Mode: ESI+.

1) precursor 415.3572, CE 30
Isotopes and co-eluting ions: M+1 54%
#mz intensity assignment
57.0699 71 C4H9+
71.0856 60 C5H11+
85.1013 33
149.0962 37
150.0676 48
151.0755 1000 C9H11O2+
152.0791 55
163.0755 31
165.0912 40 C10H13O2+
177.0912 264 C11H13O2+
191.1069 281 C12H15O2+
205.1225 148 C13H17O2+
219.1379 35
415.3576 188 C28H47O2+ (precursor)
Call: Composition C28H47O2+; not identified further. (p = 0.99). It comes off at 347 s.

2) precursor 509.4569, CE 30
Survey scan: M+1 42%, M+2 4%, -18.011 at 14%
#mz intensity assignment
57.0699 862 C4H9+
67.0543 322 C5H7+
69.0699 488 C5H9+
71.0856 803 C5H11+
81.0699 750 C6H9+
83.0856 594 C6H11+
85.1012 526 C6H13+
93.0698 127 C7H9+
95.0856 1000 C7H11+
97.1012 509 C7H13+
109.1012 624 C8H13+
111.1167 210 C8H15+
121.1013 295 C9H13+
123.1170 297 C9H15+
135.1167 226 C10H15+
137.1327 186 C10H17+
151.1484 114 C11H19+
217.1949 272 C16H25+
235.2058 430 C16H27O+
239.2370 616 C16H31O+
253.2170 280 C16H29O2+
491.4466 276 C32H59O3+ (loss of H2O)
Call: Composition C32H61O4+; not identified further. Likely class: Glycerolipids. May be an in-source fragment. (p = 0.92). It comes off at 348 s.

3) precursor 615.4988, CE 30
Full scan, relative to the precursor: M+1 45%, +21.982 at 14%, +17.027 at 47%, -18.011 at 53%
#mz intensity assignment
67.0543 89 C5H7+
69.0699 57 C5H9+
81.0698 139 C6H9+
83.0855 53 C6H11+
93.0698 64 C7H9+
95.0855 138 C7H11+
107.0854 62 C8H11+
109.1011 92 C8H13+
119.0854 54 C9H11+
121.1011 80 C9H13+
123.1168 52 C9H15+
133.1011 63 C10H13+
135.1169 70 C10H15+
147.1169 65 C11H15+
149.1326 52 C11H17+
259.2060 63 C18H27O+
261.2213 68 C18H29O+
335.2581 51 C21H35O3+
337.2740 69 C21H37O3+
339.2898 54 C21H39O3+
597.4883 113 C39H65O4+ (loss of H2O)
615.4984 1000 C39H67O5+ (precursor)
Call: Composition C39H67O5+; not identified further. Likely class: Glycerolipids. (p = 0.99). It comes off at 348 s.

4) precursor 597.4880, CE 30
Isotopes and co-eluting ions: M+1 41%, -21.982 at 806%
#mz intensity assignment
67.0543 202 C5H7+
69.0699 69 C5H9+
79.0542 96 C6H7+
81.0699 252 C6H9+
83.0856 48 C6H11+
91.0542 48 C7H7+
93.0698 136 C7H9+
95.0855 215 C7H11+
105.0699 45 C8H9+
107.0855 98 C8H11+
109.1012 122 C8H13+
119.0855 59 C9H11+
121.1012 122 C9H13+
123.1167 55 C9H15+
133.1011 58 C10H13+
135.1170 81 C10H15+
147.1170 44 C11H15+
149.1326 44 C11H17+
161.1329 43 C12H17+
261.2211 40 C18H29O+
263.2367 41 C18H31O+
597.4880 1000 C39H65O4+ (precursor)
Call: Composition C39H65O4+; not identified further. Likely class: Glycerolipids. (p = 1.00). It comes off at 349 s.

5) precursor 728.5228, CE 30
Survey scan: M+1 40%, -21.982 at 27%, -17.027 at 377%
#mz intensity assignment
79.0542 58 C6H7+
81.0700 205 C6H9+
83.0856 49 C6H11+
93.0699 93 C7H9+
95.0855 213 C7H11+
97.1013 45 C7H13+
107.0855 64 C8H11+
109.1014 122 C8H13+
119.0860 46 C9H11+
121.1014 86 C9H13+
123.1168 60 C9H15+
133.1013 46 C10H13+
135.1172 61 C10H15+
169.0262 98 C4H10O5P+
313.2737 54 C19H37O3+
533.2555 114
573.4876 1000 C37H65O4+
574.4913 198
592.2694 66
593.2764 198
599.5034 696 C39H67O4+
600.5085 163
Call: Composition C40H75NO8P+; not identified further. (p = 1.00). It comes off at 349 s.

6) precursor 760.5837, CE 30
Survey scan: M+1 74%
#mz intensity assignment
81.0699 158 C6H9+
83.0855 48 C6H11+
86.0965 59 C5H12N+
93.0697 60 C7H9+
95.0855 195 C7H11+
97.1013 48 C7H13+
107.0856 77 C8H11+
109.1012 117 C8H13+
119.0852 52 C9H11+
121.1011 80 C9H13+
123.1170 66 C9H15+
135.1169 60 C10H15+
159.1169 47 C12H15+
169.0259 113 C4H10O5P+
184.0734 778 C5H15NO4P+
185.0769 112
341.3043 51 C21H41O3+
575.5053 70 C37H67O4+
602.5224 154
603.5342 1000 C39H71O4+
604.5380 287
760.5930 126 C42H83NO8P+ (precursor)
Call: PC 34:1, C42H82NO8P, [M+H]+; phosphatidylcholine by its class-specific fragments. Sum composition; the individual chains are not resolved. It comes off at 349 s.

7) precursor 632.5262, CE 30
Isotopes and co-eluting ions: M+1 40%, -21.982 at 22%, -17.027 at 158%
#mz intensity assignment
67.0543 355 C5H7+
69.0700 214 C5H9+
79.0543 194 C6H7+
81.0699 683 C6H9+
83.0855 200 C6H11+
93.0698 289 C7H9+
95.0855 661 C7H11+
105.0699 153 C8H9+
107.0856 206 C8H11+
109.1013 321 C8H13+
119.0856 142 C9H11+
121.1012 329 C9H13+
123.1166 222 C9H15+
135.1168 230 C10H15+
147.1171 166 C11H15+
149.1326 162 C11H17+
261.2219 232 C18H29O+
335.2583 891 C21H35O3+
337.2740 1000 C21H37O3+
597.4880 674 C39H65O4+ (loss of H2O + NH3)
598.4936 142
615.4966 173 C39H67O5+ (loss of NH3)
Call: Head-group and chain ions give diacylglycerol: DG 18:2_18:3, C39H66O5, [M+NH4]+. Double-bond positions are not determined. It comes off at 350 s.

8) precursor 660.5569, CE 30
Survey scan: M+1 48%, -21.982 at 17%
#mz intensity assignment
74.0965 366
81.0698 887 C6H9+
83.0856 339 C6H11+
85.1013 224 C6H13+
88.1123 507
93.0698 254 C7H9+
95.0856 1000 C7H11+
107.0858 348 C8H11+
109.1012 589 C8H13+
119.0854 263 C9H11+
121.1014 248 C9H13+
123.1168 267 C9H15+
133.1015 228 C10H13+
135.1171 238 C10H15+
137.1323 226 C10H17+
147.1170 238 C11H15+
308.2953 670 C20H38NO+
313.2732 218 C19H37O3+
330.2510 277
331.2636 361 C22H35O2+
347.2594 347 C22H35O3+
404.2794 257 C24H38NO4+
Call: Precursor ion composition C41H74NO5+; no structure assigned. It comes off at 350 s.

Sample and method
Source: Medicago sativa (alfalfa silage)
Instrument: Thermo Orbitrap Exploris 120
Material: alfalfa silage
Method: positive mode
Treatment: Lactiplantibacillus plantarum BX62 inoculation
Sample: chromatography: Reversed phase; Phenomenex Kinetex HILIC (50 x 2.1 mm, 2.6 μm); factor: BX62 inoculation; sample source: BX62 Silage
Data set: Silage-derived flavonoids reprogram rumen microbiota to improve milk fat synthesis via rumen-mammary gland axis
